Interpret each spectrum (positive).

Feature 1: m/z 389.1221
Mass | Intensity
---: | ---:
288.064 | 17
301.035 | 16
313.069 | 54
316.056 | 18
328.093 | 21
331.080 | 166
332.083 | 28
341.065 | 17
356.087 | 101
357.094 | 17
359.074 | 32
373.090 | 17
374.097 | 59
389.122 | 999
Level 3: C20H20O8 | [M+H]+ | Artemetin or isomer | COc1ccc(-c2oc3cc(OC)c(OC)c(O)c3c(=O)c2OC)cc1OC. Belongs to Phenylpropanoids and polyketides / Flavonoids. tR 321 s.
Annotated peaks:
- 389.122: C20H21O8+ precursor
- 373.090: C19H17O8+ loss of CH4
- 359.074: C18H15O8+ loss of C2H6
- 341.065: C18H13O7+ loss of C2H8O
- 331.080: C17H15O7+ loss of C3H6O
- 313.069: C17H13O6+ loss of C3H8O2

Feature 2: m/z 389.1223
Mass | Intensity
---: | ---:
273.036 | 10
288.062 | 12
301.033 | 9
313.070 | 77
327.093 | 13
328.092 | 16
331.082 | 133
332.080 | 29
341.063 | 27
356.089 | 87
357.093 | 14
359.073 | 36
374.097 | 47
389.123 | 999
Level 3: C20H20O8 | [M+H]+ | Artemetin or isomer | c1(OC)c(-c2ccc(OC)c(OC)c2)oc2cc(OC)c(OC)c(O)c2c1=O. Belongs to Flavonoids. tR 322 s.
Annotated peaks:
- 389.123: C20H21O8+ precursor
- 359.073: C18H15O8+ loss of C2H6
- 341.063: C18H13O7+ loss of C2H8O
- 331.082: C17H15O7+ loss of C3H6O
- 313.070: C17H13O6+ loss of C3H8O2

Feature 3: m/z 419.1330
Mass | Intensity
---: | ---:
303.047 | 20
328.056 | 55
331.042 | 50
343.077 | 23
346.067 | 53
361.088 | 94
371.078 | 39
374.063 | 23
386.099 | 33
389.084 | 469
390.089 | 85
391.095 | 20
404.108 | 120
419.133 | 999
Putatively 5-Hydroxy-3,6,7,8,3',4'-hexamethoxyflavone (C21H22O9, [M+H]+): O(C)c1cc(-c2oc3c(OC)c(OC)c(OC)c(O)c3c(=O)c2OC)ccc1OC. Class: Phenylpropanoids and polyketides > Flavonoids. tR 340 s.
Annotated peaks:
- 419.133: C21H23O9+ precursor
- 389.084: C19H17O9+ loss of C2H6
- 371.078: C19H15O8+ loss of C2H8O
- 331.042: C16H11O8+ loss of C5H12O
- 303.047: C15H11O7+ loss of C6H12O2

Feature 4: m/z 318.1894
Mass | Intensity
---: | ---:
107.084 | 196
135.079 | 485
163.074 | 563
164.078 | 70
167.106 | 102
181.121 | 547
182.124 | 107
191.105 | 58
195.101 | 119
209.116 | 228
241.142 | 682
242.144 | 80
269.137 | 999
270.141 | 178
C15H28NO6+; most likely C15H24O6 as [M+NH4]+. No structure assigned. tR 340 s.
Annotated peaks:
- 269.137: C14H21O5+ loss of CH7NO
- 241.142: C13H21O4+ loss of C2H7NO2
- 209.116: C12H17O3+ loss of C3H11NO3
- 191.105: C12H15O2+ loss of C3H13NO4
- 181.121: C11H17O2+ loss of C4H11NO4
- 167.106: C10H15O2+ loss of C5H13NO4
- 163.074: C10H11O2+ loss of C5H17NO4
- 135.079: C9H11O+ loss of C6H17NO5
- 107.084: C8H11+

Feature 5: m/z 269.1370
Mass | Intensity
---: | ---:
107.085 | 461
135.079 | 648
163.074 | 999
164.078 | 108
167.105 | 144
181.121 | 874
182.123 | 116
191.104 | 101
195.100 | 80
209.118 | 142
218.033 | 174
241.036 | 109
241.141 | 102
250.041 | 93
Ion formula C14H21O5+; adduct and structure open. tR 341 s.
Annotated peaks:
- 241.141: C13H21O4+ loss of CO
- 209.118: C12H17O3+ loss of C2H4O2
- 195.100: C11H15O3+ loss of C3H6O2
- 191.104: C12H15O2+ loss of C2H6O3
- 181.121: C11H17O2+ loss of C3H4O3
- 167.105: C10H15O2+ loss of C4H6O3
- 163.074: C10H11O2+ loss of C4H10O3
- 135.079: C9H11O+ loss of C5H10O4
- 107.085: C8H11+ loss of C6H10O5

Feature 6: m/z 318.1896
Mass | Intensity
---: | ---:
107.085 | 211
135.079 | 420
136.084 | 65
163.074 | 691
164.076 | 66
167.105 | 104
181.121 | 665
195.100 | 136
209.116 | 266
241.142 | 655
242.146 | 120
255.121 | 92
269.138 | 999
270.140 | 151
C15H28NO6+; most likely C15H24O6 as [M+NH4]+. No structure assigned. tR 341 s.
Annotated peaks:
- 269.138: C14H21O5+ loss of CH7NO
- 255.121: C13H19O5+ loss of C2H9NO
- 241.142: C13H21O4+ loss of C2H7NO2
- 209.116: C12H17O3+ loss of C3H11NO3
- 181.121: C11H17O2+ loss of C4H11NO4
- 167.105: C10H15O2+ loss of C5H13NO4
- 163.074: C10H11O2+ loss of C5H17NO4
- 135.079: C9H11O+ loss of C6H17NO5
- 107.085: C8H11+

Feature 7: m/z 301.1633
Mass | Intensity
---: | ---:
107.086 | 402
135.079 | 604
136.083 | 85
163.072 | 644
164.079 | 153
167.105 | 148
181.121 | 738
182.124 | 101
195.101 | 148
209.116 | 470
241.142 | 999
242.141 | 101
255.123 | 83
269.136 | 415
C15H25O6+; most likely C15H24O6 as [M+H]+. No structure assigned. tR 342 s.
Annotated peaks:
- 269.136: C14H21O5+ loss of CH4O
- 255.123: C13H19O5+ loss of C2H6O
- 241.142: C13H21O4+ loss of C2H4O2
- 209.116: C12H17O3+ loss of C3H8O3
- 195.101: C11H15O3+ loss of C4H10O3
- 181.121: C11H17O2+ loss of C4H8O4
- 167.105: C10H15O2+ loss of C5H10O4
- 135.079: C9H11O+ loss of C6H14O5
- 107.086: C8H11+ loss of C7H14O6

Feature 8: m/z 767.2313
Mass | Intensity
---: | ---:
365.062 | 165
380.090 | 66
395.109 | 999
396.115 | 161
Ion formula C40H40NaO14+; adduct and structure open. Class: Flavonoids. tR 343 s.

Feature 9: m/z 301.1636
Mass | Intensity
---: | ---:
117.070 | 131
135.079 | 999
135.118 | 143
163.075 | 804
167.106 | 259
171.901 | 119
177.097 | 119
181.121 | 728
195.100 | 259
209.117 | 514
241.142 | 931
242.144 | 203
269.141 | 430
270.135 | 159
C15H25O6+; most likely C15H24O6 as [M+H]+. No structure assigned. tR 343 s.
Annotated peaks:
- 241.142: C13H21O4+ loss of C2H4O2
- 209.117: C12H17O3+ loss of C3H8O3
- 195.100: C11H15O3+ loss of C4H10O3
- 181.121: C11H17O2+ loss of C4H8O4
- 167.106: C10H15O2+ loss of C5H10O4
- 163.075: C10H11O2+ loss of C5H14O4
- 135.118: C10H15+ loss of C5H10O6
- 135.079: C9H11O+ loss of C6H14O5
- 117.070: C9H9+ loss of C6H16O6

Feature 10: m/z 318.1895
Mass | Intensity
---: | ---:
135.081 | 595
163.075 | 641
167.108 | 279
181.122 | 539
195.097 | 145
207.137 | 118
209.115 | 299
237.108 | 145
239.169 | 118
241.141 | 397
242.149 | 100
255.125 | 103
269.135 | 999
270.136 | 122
C15H28NO6+; most likely C15H24O6 as [M+NH4]+. No structure assigned. tR 343 s.
Annotated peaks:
- 269.135: C14H21O5+ loss of CH7NO
- 255.125: C13H19O5+ loss of C2H9NO
- 241.141: C13H21O4+ loss of C2H7NO2
- 209.115: C12H17O3+ loss of C3H11NO3
- 207.137: C13H19O2+ loss of C2H9NO4
- 181.122: C11H17O2+ loss of C4H11NO4
- 167.108: C10H15O2+ loss of C5H13NO4
- 163.075: C10H11O2+ loss of C5H17NO4
- 135.081: C9H11O+ loss of C6H17NO5

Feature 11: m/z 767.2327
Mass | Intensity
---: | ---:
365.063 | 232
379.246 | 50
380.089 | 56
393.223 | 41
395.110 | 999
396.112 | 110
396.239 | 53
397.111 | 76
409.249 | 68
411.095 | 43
Ion formula C40H40NaO14+; adduct and structure open. Class: Flavonoids. tR 344 s.

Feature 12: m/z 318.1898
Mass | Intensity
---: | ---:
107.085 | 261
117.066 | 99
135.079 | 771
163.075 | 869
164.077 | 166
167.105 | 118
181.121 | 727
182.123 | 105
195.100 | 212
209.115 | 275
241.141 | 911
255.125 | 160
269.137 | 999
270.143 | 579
C15H28NO6+; most likely C15H24O6 as [M+NH4]+. No structure assigned. tR 346 s.
Annotated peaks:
- 269.137: C14H21O5+ loss of CH7NO
- 255.125: C13H19O5+ loss of C2H9NO
- 241.141: C13H21O4+ loss of C2H7NO2
- 209.115: C12H17O3+ loss of C3H11NO3
- 181.121: C11H17O2+ loss of C4H11NO4
- 167.105: C10H15O2+ loss of C5H13NO4
- 163.075: C10H11O2+ loss of C5H17NO4
- 135.079: C9H11O+ loss of C6H17NO5
- 107.085: C8H11+

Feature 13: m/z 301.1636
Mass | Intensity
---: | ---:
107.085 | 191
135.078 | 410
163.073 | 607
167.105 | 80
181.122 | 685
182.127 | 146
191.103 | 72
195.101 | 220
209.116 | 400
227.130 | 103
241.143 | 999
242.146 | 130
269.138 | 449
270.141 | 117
C15H25O6+; most likely C15H24O6 as [M+H]+. No structure assigned. tR 347 s.
Annotated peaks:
- 269.138: C14H21O5+ loss of CH4O
- 241.143: C13H21O4+ loss of C2H4O2
- 209.116: C12H17O3+ loss of C3H8O3
- 195.101: C11H15O3+ loss of C4H10O3
- 181.122: C11H17O2+ loss of C4H8O4
- 167.105: C10H15O2+ loss of C5H10O4
- 163.073: C10H11O2+ loss of C5H14O4
- 135.078: C9H11O+ loss of C6H14O5
- 107.085: C8H11+ loss of C7H14O6

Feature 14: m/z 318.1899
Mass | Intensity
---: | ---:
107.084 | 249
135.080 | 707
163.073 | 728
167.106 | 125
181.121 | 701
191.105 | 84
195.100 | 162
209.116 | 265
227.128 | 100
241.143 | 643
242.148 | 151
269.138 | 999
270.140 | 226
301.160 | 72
C15H28NO6+; most likely C15H24O6 as [M+NH4]+. No structure assigned. tR 347 s.
Annotated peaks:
- 301.160: C15H25O6+ loss of NH3
- 269.138: C14H21O5+ loss of CH7NO
- 241.143: C13H21O4+ loss of C2H7NO2
- 227.128: C12H19O4+ loss of C3H9NO2
- 209.116: C12H17O3+ loss of C3H11NO3
- 191.105: C12H15O2+ loss of C3H13NO4
- 181.121: C11H17O2+ loss of C4H11NO4
- 167.106: C10H15O2+ loss of C5H13NO4
- 163.073: C10H11O2+ loss of C5H17NO4
- 135.080: C9H11O+ loss of C6H17NO5
- 107.084: C8H11+

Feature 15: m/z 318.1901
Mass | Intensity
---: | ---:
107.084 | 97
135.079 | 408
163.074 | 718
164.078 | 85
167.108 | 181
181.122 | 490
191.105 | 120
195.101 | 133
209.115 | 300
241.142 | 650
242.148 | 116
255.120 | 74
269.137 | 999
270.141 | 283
C15H28NO6+; most likely C15H24O6 as [M+NH4]+. No structure assigned. tR 348 s.
Annotated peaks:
- 269.137: C14H21O5+ loss of CH7NO
- 255.120: C13H19O5+ loss of C2H9NO
- 241.142: C13H21O4+ loss of C2H7NO2
- 209.115: C12H17O3+ loss of C3H11NO3
- 191.105: C12H15O2+ loss of C3H13NO4
- 181.122: C11H17O2+ loss of C4H11NO4
- 167.108: C10H15O2+ loss of C5H13NO4
- 163.074: C10H11O2+ loss of C5H17NO4
- 135.079: C9H11O+ loss of C6H17NO5
- 107.084: C8H11+

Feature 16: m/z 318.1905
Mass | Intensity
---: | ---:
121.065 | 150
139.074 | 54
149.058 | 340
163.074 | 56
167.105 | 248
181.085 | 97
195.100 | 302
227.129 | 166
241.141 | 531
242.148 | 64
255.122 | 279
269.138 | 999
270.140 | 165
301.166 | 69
C15H28NO6+; most likely C15H24O6 as [M+NH4]+. No structure assigned. Class: Carboxylic acids and derivatives. tR 354 s.
Annotated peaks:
- 301.166: C15H25O6+ loss of NH3
- 269.138: C14H21O5+ loss of CH7NO
- 255.122: C13H19O5+ loss of C2H9NO
- 241.141: C13H21O4+ loss of C2H7NO2
- 227.129: C12H19O4+ loss of C3H9NO2
- 167.105: C10H15O2+ loss of C5H13NO4
- 163.074: C10H11O2+ loss of C5H17NO4
- 149.058: C9H9O2+ loss of C6H19NO4
- 139.074: C8H11O2+ loss of C7H17NO4
- 121.065: C8H9O+ loss of C7H19NO5

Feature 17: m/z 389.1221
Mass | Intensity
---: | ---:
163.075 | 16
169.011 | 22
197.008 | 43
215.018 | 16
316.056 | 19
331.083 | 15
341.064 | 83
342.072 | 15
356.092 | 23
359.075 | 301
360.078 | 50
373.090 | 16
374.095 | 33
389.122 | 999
C20H20O8, seen as [M+H]+. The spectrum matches 5-Demethylnobiletin, COc1ccc(-c2cc(=O)c3c(O)c(OC)c(OC)c(OC)c3o2)cc1OC (MSI level 2). Compound class: Phenylpropanoids and polyketides / Flavonoids. tR 360 s.
Annotated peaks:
- 389.122: C20H21O8+ precursor
- 373.090: C19H17O8+ loss of CH4
- 359.075: C18H15O8+ loss of C2H6
- 341.064: C18H13O7+ loss of C2H8O
- 331.083: C17H15O7+ loss of C3H6O
- 215.018: C8H7O7+ loss of C12H14O
- 197.008: C8H5O6+ loss of C12H16O2
- 169.011: C7H5O5+
- 163.075: C10H11O2+

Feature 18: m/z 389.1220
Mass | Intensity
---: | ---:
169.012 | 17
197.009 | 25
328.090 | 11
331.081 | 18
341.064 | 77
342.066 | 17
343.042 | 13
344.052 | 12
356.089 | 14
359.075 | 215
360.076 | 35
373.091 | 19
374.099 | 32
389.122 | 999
C20H20O8, seen as [M+H]+. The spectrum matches 5-Demethylnobiletin, Oc1c(OC)c(OC)c(OC)c2oc(-c3ccc(OC)c(OC)c3)cc(=O)c12 (MSI level 2). Class: Phenylpropanoids and polyketides > Flavonoids. tR 363 s.
Annotated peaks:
- 389.122: C20H21O8+ precursor
- 373.091: C19H17O8+ loss of CH4
- 359.075: C18H15O8+ loss of C2H6
- 341.064: C18H13O7+ loss of C2H8O
- 331.081: C17H15O7+ loss of C3H6O
- 197.009: C8H5O6+ loss of C12H16O2
- 169.012: C7H5O5+

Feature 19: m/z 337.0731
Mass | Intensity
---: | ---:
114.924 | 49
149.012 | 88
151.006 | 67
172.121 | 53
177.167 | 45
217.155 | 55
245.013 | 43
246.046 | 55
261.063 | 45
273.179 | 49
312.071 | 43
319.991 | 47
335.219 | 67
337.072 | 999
Unknown. tR 397 s.

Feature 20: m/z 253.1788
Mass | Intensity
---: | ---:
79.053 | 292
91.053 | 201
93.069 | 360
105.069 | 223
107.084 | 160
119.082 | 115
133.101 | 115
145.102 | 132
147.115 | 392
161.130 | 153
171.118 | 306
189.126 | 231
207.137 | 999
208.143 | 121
Ion formula C15H25O3+; adduct and structure open. tR 426 s.
Annotated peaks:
- 207.137: C13H19O2+ loss of C2H6O
- 189.126: C13H17O+ loss of C2H8O2
- 171.118: C13H15+ loss of C2H10O3
- 147.115: C11H15+ loss of C4H10O3
- 133.101: C10H13+ loss of C5H12O3
- 107.084: C8H11+ loss of C7H14O3
- 105.069: C8H9+ loss of C7H16O3
- 93.069: C7H9+ loss of C8H16O3
- 91.053: C7H7+ loss of C8H18O3
- 79.053: C6H7+ loss of C9H18O3

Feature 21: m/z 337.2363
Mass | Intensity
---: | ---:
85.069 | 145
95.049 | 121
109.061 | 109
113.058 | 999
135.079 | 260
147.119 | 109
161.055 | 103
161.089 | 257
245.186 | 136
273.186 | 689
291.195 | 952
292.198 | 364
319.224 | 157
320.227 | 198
Ion formula C20H33O4+; adduct and structure open. tR 430 s.
Annotated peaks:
- 319.224: C20H31O3+ loss of H2O
- 291.195: C18H27O3+ loss of C2H6O
- 273.186: C18H25O2+ loss of C2H8O2
- 135.079: C9H11O+
- 113.058: C6H9O2+
- 95.049: C6H7O+

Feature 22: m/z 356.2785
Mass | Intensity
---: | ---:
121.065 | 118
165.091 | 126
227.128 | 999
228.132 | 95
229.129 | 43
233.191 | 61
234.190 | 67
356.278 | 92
C20H38NO4+; most likely C20H34O4 as [M+NH4]+. No structure assigned. Class: Benzene and substituted derivatives. tR 450 s.
Annotated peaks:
- 356.278: C20H38NO4+ precursor
- 227.128: C12H19O4+ loss of C8H19N
- 165.091: C10H13O2+ loss of C10H25NO2
- 121.065: C8H9O+
Possible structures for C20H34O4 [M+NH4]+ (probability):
- 54% CC(C)(C)CC(C)(C)c1ccc(OCCOCCOCCO)cc1
- 46% other

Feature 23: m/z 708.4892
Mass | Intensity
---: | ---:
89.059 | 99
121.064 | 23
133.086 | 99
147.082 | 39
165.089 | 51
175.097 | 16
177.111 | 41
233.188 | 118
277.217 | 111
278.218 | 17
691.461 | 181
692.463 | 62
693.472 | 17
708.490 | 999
Ion formula C36H70NO12+; adduct and structure open. tR 454 s.
Annotated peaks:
- 708.490: C36H70NO12+ precursor
- 691.461: C36H67O12+ loss of NH3
- 277.217: C18H29O2+
- 233.188: C16H25O+
- 177.111: C8H17O4+
- 175.097: C8H15O4+
- 165.089: C10H13O2+
- 147.082: C10H11O+
- 133.086: C6H13O3+
- 121.064: C8H9O+
- 89.059: C4H9O2+

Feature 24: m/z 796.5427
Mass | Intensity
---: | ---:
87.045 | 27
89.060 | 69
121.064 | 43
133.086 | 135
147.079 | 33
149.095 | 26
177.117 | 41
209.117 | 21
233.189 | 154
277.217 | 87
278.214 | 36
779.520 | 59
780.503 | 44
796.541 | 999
Ion formula C40H78NO14+; adduct and structure open. tR 456 s.
Annotated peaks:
- 796.541: C40H78NO14+ precursor
- 780.503: C39H74NO14+ loss of CH4
- 779.520: C40H75O14+ loss of NH3
- 277.217: C18H29O2+
- 233.189: C16H25O+
- 209.117: C12H17O3+
- 149.095: C10H13O+
- 147.079: C10H11O+
- 133.086: C6H13O3+
- 121.064: C8H9O+
- 89.060: C4H9O2+
- 87.045: C4H7O2+

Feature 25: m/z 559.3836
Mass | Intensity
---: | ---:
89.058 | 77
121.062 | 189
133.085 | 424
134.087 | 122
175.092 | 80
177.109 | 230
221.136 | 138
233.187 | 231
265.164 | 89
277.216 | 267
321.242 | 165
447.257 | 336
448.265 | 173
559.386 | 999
C30H55O9+; most likely C30H54O9 as [M+H]+. No structure assigned. tR 458 s.
Annotated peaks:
- 559.386: C30H55O9+ precursor
- 447.257: C22H39O9+ loss of C8H16
- 321.242: C20H33O3+
- 277.216: C18H29O2+
- 265.164: C12H25O6+
- 233.187: C16H25O+
- 221.136: C10H21O5+
- 133.085: C6H13O3+
- 89.058: C4H9O2+
Possible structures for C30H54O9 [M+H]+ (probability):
- 46% Anapoe-X-114, CC(C)(C)CC(C)(C)c1ccc(OCCOCCOCCOCCOCCOCCOCCOCCO)cc1
- 54% other

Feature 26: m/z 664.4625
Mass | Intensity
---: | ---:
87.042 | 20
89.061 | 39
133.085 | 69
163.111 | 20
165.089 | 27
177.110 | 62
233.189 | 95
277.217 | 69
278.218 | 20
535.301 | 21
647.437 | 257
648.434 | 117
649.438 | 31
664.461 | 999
Ion formula C34H66NO11+; adduct and structure open. Class: Benzene and substituted derivatives. tR 480 s.
Annotated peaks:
- 664.461: C34H66NO11+ precursor
- 648.434: C33H62NO11+ loss of CH4
- 647.437: C34H63O11+ loss of NH3
- 277.217: C18H29O2+
- 233.189: C16H25O+
- 177.110: C8H17O4+
- 163.111: C11H15O+
- 133.085: C6H13O3+
- 89.061: C4H9O2+
- 87.042: C4H7O2+

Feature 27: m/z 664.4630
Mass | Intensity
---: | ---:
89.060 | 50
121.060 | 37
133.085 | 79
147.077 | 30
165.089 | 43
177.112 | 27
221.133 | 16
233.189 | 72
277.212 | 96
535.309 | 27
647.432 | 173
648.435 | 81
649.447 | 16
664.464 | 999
Ion formula C34H66NO11+; adduct and structure open. Class: Benzene and substituted derivatives. tR 482 s.
Annotated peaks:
- 664.464: C34H66NO11+ precursor
- 647.432: C34H63O11+ loss of NH3
- 535.309: C26H47O11+ loss of C8H19N
- 233.189: C16H25O+
- 221.133: C17H17+
- 177.112: C8H17O4+
- 165.089: C10H13O2+
- 133.085: C6H13O3+
- 89.060: C4H9O2+

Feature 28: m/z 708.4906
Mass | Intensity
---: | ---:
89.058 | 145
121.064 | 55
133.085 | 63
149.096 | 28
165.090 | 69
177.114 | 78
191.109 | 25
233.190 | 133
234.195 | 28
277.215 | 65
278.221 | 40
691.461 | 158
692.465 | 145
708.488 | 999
Ion formula C36H70NO12+; adduct and structure open. tR 485 s.
Annotated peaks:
- 708.488: C36H70NO12+ precursor
- 691.461: C36H67O12+ loss of NH3
- 277.215: C18H29O2+
- 233.190: C16H25O+
- 165.090: C10H13O2+
- 149.096: C10H13O+
- 133.085: C6H13O3+
- 121.064: C8H9O+
- 89.058: C4H9O2+

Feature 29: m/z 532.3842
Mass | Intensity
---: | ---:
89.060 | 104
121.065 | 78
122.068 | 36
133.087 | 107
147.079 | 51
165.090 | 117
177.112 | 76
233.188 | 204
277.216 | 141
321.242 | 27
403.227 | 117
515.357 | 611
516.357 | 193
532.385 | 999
Ion formula C28H54NO8+; adduct and structure open. Class: Benzene and substituted derivatives. tR 486 s.
Annotated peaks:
- 532.385: C28H54NO8+ precursor
- 516.357: C27H50NO8+ loss of CH4
- 515.357: C28H51O8+ loss of NH3
- 403.227: C20H35O8+ loss of C8H19N
- 277.216: C18H29O2+
- 233.188: C16H25O+
- 165.090: C10H13O2+
- 147.079: C10H11O+
- 121.065: C8H9O+

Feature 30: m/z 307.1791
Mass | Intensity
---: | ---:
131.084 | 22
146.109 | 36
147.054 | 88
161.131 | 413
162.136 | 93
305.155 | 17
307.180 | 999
C20H22N2O, seen as [M+H]+. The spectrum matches Fenazaquin, CC(C)(C)c1ccc(CCOc2ncnc3ccccc23)cc1 (MSI level 2). (Organoheterocyclic compounds / Diazanaphthalenes). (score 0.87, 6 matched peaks). tR 494 s.
Annotated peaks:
- 307.180: C20H23N2O+ precursor
- 161.131: C12H17+ from *CCc1ccc(C(C)(C)C)cc1
- 147.054: C8H7N2O+ from *Oc1ncnc2ccccc12
- 131.084: C10H11+ loss of C10H12N2O

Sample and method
Organism or sample type: Citrus sinensis
Instrument: maXis 4G
Sample: extract: ethanol (100%); material: leaf
Data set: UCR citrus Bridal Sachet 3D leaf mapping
Tags: citrus, orange, HLB, greening, leaf
MassIVE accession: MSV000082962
